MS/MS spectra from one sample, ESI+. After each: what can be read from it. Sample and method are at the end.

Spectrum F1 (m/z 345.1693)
{"ions": {"67.055": [7, "C5H7+"], "81.034": [13, "C5H5O+"], "81.070": [5, "C6H9+"], "86.097": 4, "91.055": [5, "C7H7+"], "94.042": 4, "95.086": [5, "C7H11+"], "99.045": 3, "103.054": [9, "C8H7+"], "105.070": [5, "C8H9+"], "109.029": [12, "C6H5O2+"], "109.101": [15, "C8H13+"], "119.086": 3, "122.036": 9, "131.049": [9, "C9H7O+"], "133.065": [17, "C9H9O+"], "135.080": [6, "C9H11O+"], "137.060": [100, "C8H9O2+"], "137.096": [31, "C9H13O+"], "145.065": 3, "151.075": [6, "C9H11O2+"], "155.107": 4, "163.075": [32, "C10H11O2+"], "165.091": [22, "C10H13O2+"], "183.101": 3, "201.112": [4, "C10H17O4+"], "295.132": 4, "327.143": 7}}
Annotation: Ion formula C20H25O5+; adduct and structure open. Collision energy 27.5.

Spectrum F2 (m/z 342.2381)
{"ions": {"55.055": 2, "67.055": [5, "C5H7+"], "69.071": [4, "C5H9+"], "70.066": 3, "79.055": 2, "81.070": [5, "C6H9+"], "83.061": [10, "C4H7N2+"], "85.029": 2, "86.097": 3, "91.054": 2, "93.045": [7, "C5H5N2+"], "93.070": 2, "95.061": [13, "C5H7N2+"], "95.086": [5, "C7H11+"], "107.086": 2, "109.101": 2, "110.071": [100, "C5H8N3+"], "111.055": 2, "112.087": 3, "121.101": 2, "127.039": 2, "156.077": [14, "C6H10N3O2+"], "233.201": [5, "C15H25N2+"], "260.212": 2, "278.222": [10, "C16H28N3O+ loss of CH2O2 + H2O"], "296.233": [12, "C16H30N3O2+ loss of CH2O2"], "324.227": [11, "C17H30N3O3+ loss of H2O"], "342.238": [100, "precursor"]}}
Annotation: Formula only (level 4): ion C17H32N3O4+; adduct uncertain. Collision energy 27.5.

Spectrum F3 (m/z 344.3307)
{"ions": {"89.060": 1, "107.073": 1, "118.065": [7, "C8H8N+"], "120.081": [1, "C8H10N+"], "131.073": 1, "132.081": [5, "C9H10N+"], "133.088": 2, "146.096": [13, "C10H12N+"], "160.112": [1, "C11H14N+"], "174.127": [1, "C12H16N+"], "193.890": 1, "194.938": 1, "202.159": [1, "C14H20N+"], "216.174": [1, "C15H22N+"], "230.191": [1, "C16H24N+"], "244.206": [1, "C17H26N+"], "246.221": [1, "C17H28N+ loss of C7H14"], "344.331": [100, "precursor"]}}
Annotation: Ion formula C24H42N+; adduct and structure open. Likely class: Pyridines and derivatives. Collision energy 27.5.

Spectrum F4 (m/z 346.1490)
{"ions": {"61.029": [10, "C2H5O2+"], "69.034": [16, "C4H5O+"], "70.066": 15, "71.050": [8, "C4H7O+"], "72.081": 15, "74.061": 16, "79.055": [37, "C6H7+"], "81.034": [9, "C5H5O+"], "81.070": [13, "C6H9+"], "84.045": 10, "84.081": 32, "85.029": [100, "C4H5O2+"], "86.097": 73, "97.029": [25, "C5H5O2+"], "97.065": [10, "C6H9O+"], "103.054": [9, "C8H7+"], "107.049": [27, "C7H7O+"], "109.029": [8, "C6H5O2+"], "121.065": [83, "C8H9O+"], "125.060": [60, "C7H9O2+"], "127.039": [27, "C6H7O3+"], "129.102": 29, "145.049": [46, "C6H9O4+"], "163.060": [13, "C6H11O5+"], "167.070": [16, "C9H11O3+"], "187.144": 25, "199.180": 9, "207.101": [16, "C12H15O3+"]}}
Annotation: Ion formula C15H24NO8+; adduct and structure open. Collision energy 27.5.

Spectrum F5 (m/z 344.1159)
{"ions": {"58.996": [8, "C2H3S+"], "70.066": [8, "C4H8N+"], "72.081": [9, "C4H10N+"], "76.022": [19, "C2H6NS+"], "84.081": [6, "C5H10N+"], "85.029": [4, "C4H5O2+"], "86.097": [10, "C5H12N+"], "86.990": [7, "C3H3OS+"], "91.055": [14, "C7H7+"], "93.070": [5, "C7H9+"], "105.001": [12, "C3H5O2S+"], "105.070": [18, "C8H9+"], "107.049": [17, "C7H7O+"], "116.071": [5, "C5H10NO2+"], "117.070": [9, "C9H9+"], "121.065": [14, "C8H9O+"], "122.027": [100, "C3H8NO2S+"], "131.085": [42, "C10H11+"], "133.101": [4, "C10H13+"], "147.044": [7, "C9H7O2+"], "149.060": [5, "C9H9O2+"], "149.096": [10, "C10H13O+"], "159.080": [19, "C11H11O+"], "161.096": [5, "C11H13O+"], "177.091": [50, "C11H13O2+"], "179.034": [5, "C9H7O4+"], "187.075": [13, "C12H11O2+"], "205.086": [6, "C12H13O3+"]}}
Annotation: Likely formula C15H21NO6S ([M+H]+, ion C15H22NO6S+). Likely class: Carboxylic acids and derivatives. Collision energy 27.5.

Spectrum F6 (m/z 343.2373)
{"ions": {"55.055": [3, "C4H7+"], "57.071": [8, "C4H9+"], "67.055": [3, "C5H7+"], "79.055": [4, "C6H7+"], "81.070": [3, "C6H9+"], "94.065": [15, "C6H8N+"], "96.081": [18, "C6H10N+"], "120.081": [4, "C8H10N+"], "121.076": [5, "C7H9N2+"], "122.060": [5, "C7H8NO+"], "130.065": [4, "C9H8N+"], "132.080": [4, "C9H10N+"], "138.091": [4, "C8H12NO+"], "145.076": [3, "C9H9N2+"], "146.084": [3, "C9H10N2+•"], "156.080": [4, "C11H10N+"], "157.088": [5, "C11H11N+•"], "158.096": [13, "C11H12N+"], "159.091": [11, "C10H11N2+"], "160.099": 4, "170.096": [3, "C12H12N+"], "173.107": [8, "C11H13N2+"], "183.091": [7, "C12H11N2+"], "201.102": [12, "C12H13N2O+"], "283.217": [5, "C19H27N2+ loss of C2H4O2"], "284.201": [13, "C19H26NO+ loss of C2H5NO"], "301.227": [24, "C19H29N2O+ loss of C2H2O"], "343.238": [100, "precursor"]}}
Annotation: Likely formula C21H30N2O2 ([M+H]+, ion C21H31N2O2+). Collision energy 27.5.

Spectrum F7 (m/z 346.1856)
{"ions": {"55.055": 4, "61.029": 4, "69.034": [7, "C4H5O+"], "70.066": 7, "72.081": 18, "81.034": [6, "C5H5O+"], "84.082": 4, "85.029": [30, "C4H5O2+"], "86.097": 9, "91.055": [4, "C7H7+"], "97.029": [7, "C5H5O2+"], "107.049": [100, "C7H7O+"], "109.029": [6, "C6H5O2+"], "109.102": 4, "110.105": 5, "127.039": [6, "C6H7O3+"], "137.096": [7, "C9H13O+"], "138.099": 8, "145.049": [8, "C6H9O4+"], "149.059": [5, "C9H9O2+"], "149.096": [35, "C10H13O+"], "165.091": [5, "C10H13O2+"], "166.095": 6, "187.107": 6, "189.091": [4, "C12H13O2+"], "207.101": 5, "215.104": 9, "328.148": 4}}
Annotation: Ion formula C16H28NO7+; adduct and structure open. Likely class: Fatty Acyls. Collision energy 27.5.

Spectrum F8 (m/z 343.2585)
{"ions": {"55.055": [8, "C4H7+"], "67.055": 3, "69.071": [10, "C5H9+"], "70.066": 3, "81.070": 4, "83.086": [7, "C6H11+"], "84.045": 3, "87.056": [8, "C3H7N2O+"], "88.040": [5, "C3H6NO2+"], "95.086": 4, "97.101": [5, "C7H13+"], "102.055": [4, "C4H8NO2+"], "109.101": 2, "114.055": 2, "128.071": 3, "142.086": 3, "184.206": [5, "C12H26N+"], "194.190": [24, "C13H24N+"], "196.206": [5, "C13H26N+"], "210.221": 3, "236.200": 4, "240.195": [21, "C14H26NO2+"], "253.227": [9, "C15H29N2O+ loss of C3H6O3"], "254.211": [10, "C15H28NO2+ loss of C3H7NO2"], "282.206": [16, "C16H28NO3+ loss of C2H7NO"], "299.232": [100, "C16H31N2O3+ loss of C2H4O"], "300.213": 14, "325.248": 3}}
Annotation: Best ion formula, uncertain: C18H35N2O4+. Collision energy 27.5.

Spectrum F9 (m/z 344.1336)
{"ions": {"57.034": 1, "61.029": 2, "69.034": 3, "81.034": 1, "85.029": [17, "C4H5O2+"], "91.055": 3, "97.029": 3, "109.029": 2, "119.049": [14, "C8H7O+"], "123.044": 1, "127.039": 2, "145.050": [5, "C6H9O4+"], "147.044": [100, "C9H7O2+"], "148.048": 2, "165.055": [66, "C9H9O3+"], "180.086": 3, "182.081": 2, "344.134": [1, "precursor"]}}
Annotation: Likely formula C15H18O8 ([M+NH4]+, ion C15H22NO8+). Likely class: Organooxygen compounds. Collision energy 27.5.
Structure candidates for C15H18O8 [M+NH4]+, most likely first: O=C(O)C=Cc1ccc(OC2OC(CO)C(O)C(O)C2O)cc1: 0.30; Coumaroyl Hexoside, O=C(C=Cc1ccc(O)cc1)OC1OC(CO)C(O)C(O)C1O: 0.08; O=C(O)C=Cc1ccccc1OC1OC(CO)C(O)C(O)C1O: 0.05; not listed: 0.57

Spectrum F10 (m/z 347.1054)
{"ions": {"81.070": 1, "182.060": [6, "C12H8NO+"], "198.091": 2, "201.024": [14, "C11H7NOS+•"], "202.032": [5, "C11H8NOS+"], "210.091": 2, "211.099": 3, "215.039": 2, "244.079": [100, "C14H14NOS+"], "245.083": 2, "272.074": [11, "C15H14NO2S+ loss of C2H5NO2"], "285.217": 1, "347.106": [1, "precursor"]}}
Annotation: Level 4: C17H18N2O4S | [M+H]+. Collision energy 27.5.

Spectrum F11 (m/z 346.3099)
{"ions": {"55.055": [2, "C4H7+"], "56.050": [1, "C3H6N+"], "57.071": [1, "C4H9+"], "67.055": [1, "C5H7+"], "69.071": [3, "C5H9+"], "71.086": [1, "C5H11+"], "83.086": [2, "C6H11+"], "88.076": [2, "C4H10NO+"], "97.102": [3, "C7H13+"], "107.049": [1, "C7H7O+"], "111.117": [1, "C8H15+"], "118.065": [5, "C8H8N+"], "132.081": [2, "C9H10N+"], "133.088": 1, "136.061": 1, "146.096": [3, "C10H12N+"], "160.112": [1, "C11H14N+"], "162.091": [6, "C10H12NO+"], "176.107": [5, "C11H14NO+"], "177.114": 1, "190.122": [5, "C12H16NO+"], "199.206": [1, "C13H27O+"], "204.138": [1, "C13H18NO+"], "232.169": 1, "284.293": 1, "298.310": 2, "302.284": [12, "C21H36N+ loss of C2H4O"], "346.309": [100, "precursor"]}}
Annotation: Level 4: C23H39NO | [M+H]+. Collision energy 27.5.

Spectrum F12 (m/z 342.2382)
{"ions": {"55.055": 1, "59.050": 2, "61.029": 2, "67.055": 4, "69.071": [5, "C5H9+"], "71.050": 3, "81.070": [7, "C6H9+"], "83.061": [10, "C4H7N2+"], "93.045": [7, "C5H5N2+"], "95.061": [14, "C5H7N2+"], "95.086": [7, "C7H11+"], "107.060": [4, "C6H7N2+"], "110.071": [100, "C5H8N3+"], "111.055": 2, "112.087": 3, "121.076": 2, "156.077": [16, "C6H10N3O2+"], "219.185": [47, "C14H23N2+"], "220.190": 2, "241.052": 9, "246.196": [5, "C15H24N3+ loss of C2H8O4"], "264.207": [8, "C15H26N3O+ loss of C2H6O3"], "275.175": 2, "283.062": 5, "292.201": [6, "C16H26N3O2+ loss of CH6O2"], "296.233": [5, "C16H30N3O2+ loss of CH2O2"], "310.212": [17, "C16H28N3O3+ loss of CH4O"], "342.238": [100, "precursor"]}}
Annotation: Likely formula C17H31N3O4 ([M+H]+, ion C17H32N3O4+). Likely class: Carboxylic acids and derivatives. Collision energy 27.5.

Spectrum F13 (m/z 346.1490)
{"ions": {"61.029": [10, "C2H5O2+"], "69.034": [16, "C4H5O+"], "70.066": 15, "71.050": [8, "C4H7O+"], "72.081": 15, "74.061": 16, "79.055": [37, "C6H7+"], "81.034": [9, "C5H5O+"], "81.070": [13, "C6H9+"], "84.045": 10, "84.081": 32, "85.029": [100, "C4H5O2+"], "86.097": 73, "97.029": [25, "C5H5O2+"], "97.065": [10, "C6H9O+"], "103.054": [9, "C8H7+"], "107.049": [27, "C7H7O+"], "109.029": [8, "C6H5O2+"], "121.065": [83, "C8H9O+"], "125.060": [60, "C7H9O2+"], "127.039": [27, "C6H7O3+"], "129.102": 29, "145.049": [46, "C6H9O4+"], "163.060": [13, "C6H11O5+"], "167.070": [16, "C9H11O3+"], "187.144": 25, "199.180": 9, "207.101": [16, "C12H15O3+"]}}
Annotation: Ion formula C15H24NO8+; adduct and structure open. Collision energy 27.5.

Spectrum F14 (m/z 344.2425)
{"ions": {"67.055": [81, "C5H7+"], "69.071": [25, "C5H9+"], "79.055": [59, "C6H7+"], "81.070": [81, "C6H9+"], "83.050": [18, "C5H7O+"], "91.055": [79, "C7H7+"], "93.070": [56, "C7H9+"], "95.086": [45, "C7H11+"], "105.070": [73, "C8H9+"], "107.049": [21, "C7H7O+"], "107.086": [43, "C8H11+"], "109.101": [25, "C8H13+"], "119.086": [45, "C9H11+"], "121.101": [36, "C9H13+"], "123.081": [36, "C8H11O+"], "131.085": [31, "C10H11+"], "133.101": [100, "C10H13+"], "145.101": [20, "C11H13+"], "147.117": [49, "C11H15+"], "149.096": [30, "C10H13O+"], "151.075": [46, "C9H11O2+"], "165.127": [21, "C11H17O+"], "175.111": [29, "C12H15O+"], "193.122": 46, "211.133": [47, "C12H19O3+"], "273.185": [47, "C18H25O2+ loss of H9NO3"], "291.196": [24, "C18H27O3+ loss of 2 H2O + NH3"], "300.196": 42}}
Annotation: Likely formula C18H30O5 ([M+NH4]+, ion C18H34NO5+). Collision energy 27.5.

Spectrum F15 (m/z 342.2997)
{"ions": {"55.055": [4, "C4H7+"], "57.071": 2, "67.055": 2, "68.050": 1, "69.034": 3, "69.071": [5, "C5H9+"], "70.066": [11, "C4H8N+"], "71.086": 1, "81.071": 1, "83.086": 4, "84.045": 4, "86.061": [10, "C4H8NO+"], "86.097": 1, "87.045": [15, "C4H7O2+"], "95.086": 1, "97.102": 2, "98.060": [60, "C5H8NO+"], "112.076": 1, "114.055": 2, "142.050": 1, "212.237": [8, "C14H30N+"], "252.268": [5, "C17H34N+ loss of C3H6O3"], "280.263": [8, "C18H34NO+ loss of C2H6O2"], "298.274": [100, "C18H36NO2+ loss of C2H4O"], "299.276": 5, "337.096": 1, "342.300": [36, "precursor"]}}
Annotation: Likely formula C20H39NO3 ([M+H]+, ion C20H40NO3+). Collision energy 27.5.

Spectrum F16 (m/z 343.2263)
{"ions": {"55.055": [14, "C4H7+"], "67.055": [19, "C5H7+"], "71.050": [18, "C4H7O+"], "79.055": [14, "C6H7+"], "81.070": [22, "C6H9+"], "91.055": [22, "C7H7+"], "93.070": [43, "C7H9+"], "95.049": [39, "C6H7O+"], "95.086": [56, "C7H11+"], "97.065": [12, "C6H9O+"], "105.070": [50, "C8H9+"], "107.086": [36, "C8H11+"], "109.065": [11, "C7H9O+"], "117.070": [19, "C9H9+"], "119.086": [21, "C9H11+"], "121.101": [11, "C9H13+"], "123.080": [17, "C8H11O+"], "130.078": [11, "C10H10+•"], "133.101": [12, "C10H13+"], "135.080": [18, "C9H11O+"], "135.117": [10, "C10H15+"], "145.101": [49, "C11H13+"], "147.080": [11, "C10H11O+"], "151.075": [29, "C9H11O2+"], "163.111": [45, "C11H15O+"], "165.091": [11, "C10H13O2+"], "221.153": [20, "C14H21O2+"], "343.226": [100, "precursor"]}}
Annotation: Ion formula C22H31O3+; adduct and structure open. Collision energy 27.5.

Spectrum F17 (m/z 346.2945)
{"ions": {"55.055": [5, "C4H7+"], "57.071": 1, "67.055": 2, "69.034": 3, "69.071": [6, "C5H9+"], "70.066": [11, "C4H8N+"], "72.081": 2, "81.070": 2, "83.086": 4, "84.081": 1, "86.060": [10, "C4H8NO+"], "87.045": [15, "C4H7O2+"], "91.055": 1, "95.086": 2, "97.102": 2, "98.060": [61, "C5H8NO+"], "109.101": 1, "112.076": 1, "173.117": 2, "198.221": [10, "C13H28N+"], "238.252": 6, "266.247": [9, "C17H32NO+ loss of C2H8O3"], "275.200": 1, "284.258": [100, "C17H34NO2+ loss of C2H6O2"], "285.261": 5, "328.284": [20, "C19H38NO3+ loss of H2O"], "346.295": [56, "precursor"]}}
Annotation: Ion formula C19H40NO4+; adduct and structure open. Collision energy 27.5.

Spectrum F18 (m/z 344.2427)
{"ions": {"55.055": [21, "C4H7+"], "57.034": [25, "C3H5O+"], "67.055": [55, "C5H7+"], "69.071": [76, "C5H9+"], "71.050": [44, "C4H7O+"], "79.055": [46, "C6H7+"], "81.034": [37, "C5H5O+"], "81.070": [64, "C6H9+"], "91.055": [41, "C7H7+"], "93.070": [44, "C7H9+"], "95.050": [54, "C6H7O+"], "95.086": [35, "C7H11+"], "97.065": [100, "C6H9O+"], "105.070": [28, "C8H9+"], "107.086": [23, "C8H11+"], "109.065": [25, "C7H9O+"], "109.101": [15, "C8H13+"], "115.076": [56, "C6H11O2+"], "117.070": [19, "C9H9+"], "119.086": [23, "C9H11+"], "121.101": [15, "C9H13+"], "131.085": [25, "C10H11+"], "133.101": [14, "C10H13+"], "145.101": [19, "C11H13+"], "159.117": [23, "C12H15+"], "223.132": 14, "273.185": [18, "C18H25O2+ loss of H9NO3"], "291.194": 19}}
Annotation: Likely formula C18H30O5 ([M+NH4]+, ion C18H34NO5+). Collision energy 27.5.

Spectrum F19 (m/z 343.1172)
{"ions": {"70.066": 21, "81.070": [14, "C6H9+"], "91.055": [12, "C7H7+"], "107.086": [15, "C8H11+"], "137.059": [47, "C8H9O2+"], "163.112": [12, "C11H15O+"], "175.075": [13, "C11H11O2+"], "177.070": [11, "C14H9+"], "181.122": 12, "189.091": [17, "C12H13O2+"], "194.072": [13, "C14H10O+•"], "201.054": [29, "C12H9O3+"], "205.065": [39, "C15H9O+"], "221.059": [10, "C15H9O2+"], "222.067": [23, "C15H10O2+•"], "233.059": [34, "C16H9O2+"], "237.091": [29, "C16H13O2+"], "249.055": [11, "C16H9O3+ loss of C3H10O3"], "250.062": [30, "C16H10O3+•"], "251.070": [11, "C16H11O3+ loss of C3H8O3"], "265.086": [65, "C17H13O3+ loss of C2H6O3"], "278.057": [14, "C17H10O4+•"], "292.073": [27, "C18H12O4+•"], "293.080": [53, "C18H13O4+ loss of CH6O2"], "297.112": [22, "C18H17O4+ loss of CH2O2"], "307.096": [60, "C19H15O4+ loss of 2 H2O"], "325.107": [100, "C19H17O5+ loss of H2O"], "343.118": [11, "precursor"]}}
Annotation: Formula only (level 4): ion C19H19O6+; adduct uncertain. Collision energy 27.5.

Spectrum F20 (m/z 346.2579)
{"ions": {"55.055": [29, "C4H7+"], "67.055": [64, "C5H7+"], "69.071": [37, "C5H9+"], "79.055": [47, "C6H7+"], "81.070": [95, "C6H9+"], "83.086": [19, "C6H11+"], "91.055": [33, "C7H7+"], "93.070": [46, "C7H9+"], "95.086": [26, "C7H11+"], "105.070": [34, "C8H9+"], "107.086": [44, "C8H11+"], "109.101": [18, "C8H13+"], "119.086": [27, "C9H11+"], "121.101": [20, "C9H13+"], "125.096": [14, "C8H13O+"], "131.085": [17, "C10H11+"], "133.101": [30, "C10H13+"], "135.117": [14, "C10H15+"], "147.117": [17, "C11H15+"], "149.132": [36, "C11H17+"], "159.117": [18, "C12H15+"], "173.119": 22, "177.127": [13, "C12H17O+"], "195.138": 77, "213.148": [55, "C12H21O3+"], "257.189": [14, "C18H25O+ loss of H11NO4"], "275.200": [100, "C18H27O2+ loss of H9NO3"], "293.211": [16, "C18H29O3+ loss of 2 H2O + NH3"]}}
Annotation: Likely formula C18H32O5 ([M+NH4]+, ion C18H36NO5+). Collision energy 27.5.

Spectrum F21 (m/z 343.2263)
{"ions": {"55.055": [17, "C4H7+"], "67.055": [19, "C5H7+"], "71.050": [16, "C4H7O+"], "79.055": [17, "C6H7+"], "81.070": [24, "C6H9+"], "91.055": [22, "C7H7+"], "93.070": [54, "C7H9+"], "95.050": [38, "C6H7O+"], "95.086": [52, "C7H11+"], "97.065": [15, "C6H9O+"], "105.070": [58, "C8H9+"], "107.086": [36, "C8H11+"], "109.065": [14, "C7H9O+"], "117.070": [22, "C9H9+"], "119.086": [23, "C9H11+"], "121.065": [16, "C8H9O+"], "121.101": [14, "C9H13+"], "123.081": [19, "C8H11O+"], "130.078": [16, "C10H10+•"], "131.085": [12, "C10H11+"], "133.101": [14, "C10H13+"], "135.080": [16, "C9H11O+"], "145.101": [54, "C11H13+"], "147.080": [11, "C10H11O+"], "151.075": [35, "C9H11O2+"], "163.111": [49, "C11H15O+"], "221.153": [24, "C14H21O2+"], "343.226": [100, "precursor"]}}
Annotation: Ion formula C22H31O3+; adduct and structure open. Collision energy 27.5.

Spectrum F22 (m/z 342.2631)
{"ions": {"55.055": [41, "C4H7+"], "67.055": [78, "C5H7+"], "69.071": [68, "C5H9+"], "79.055": [50, "C6H7+"], "81.070": [100, "C6H9+"], "83.086": [27, "C6H11+"], "91.055": [48, "C7H7+"], "93.070": [67, "C7H9+"], "95.050": [25, "C6H7O+"], "95.086": [61, "C7H11+"], "97.065": [20, "C6H9O+"], "105.070": [39, "C8H9+"], "107.086": [32, "C8H11+"], "109.101": [27, "C8H13+"], "119.086": [50, "C9H11+"], "121.101": [32, "C9H13+"], "131.086": [22, "C10H11+"], "133.101": [33, "C10H13+"], "135.117": [34, "C10H15+"], "137.096": [14, "C9H13O+"], "145.101": [25, "C11H13+"], "147.117": [34, "C11H15+"], "159.116": [23, "C12H15+"], "163.111": [15, "C11H15O+"], "181.122": [26, "C11H17O2+"], "195.138": [14, "C12H19O2+"], "275.200": [61, "C18H27O2+ loss of CH9NO2"], "307.227": [15, "C19H31O3+ loss of H2O + NH3"]}}
Annotation: Ion formula C19H36NO4+; adduct and structure open. Collision energy 27.5.

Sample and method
Species named by the depositors: Coriandrum sativum
Mass spectrometer: Q Exactive
Dataset: Reference metabolome of Coriandrum sativum, several tissues, redundant spectra removed
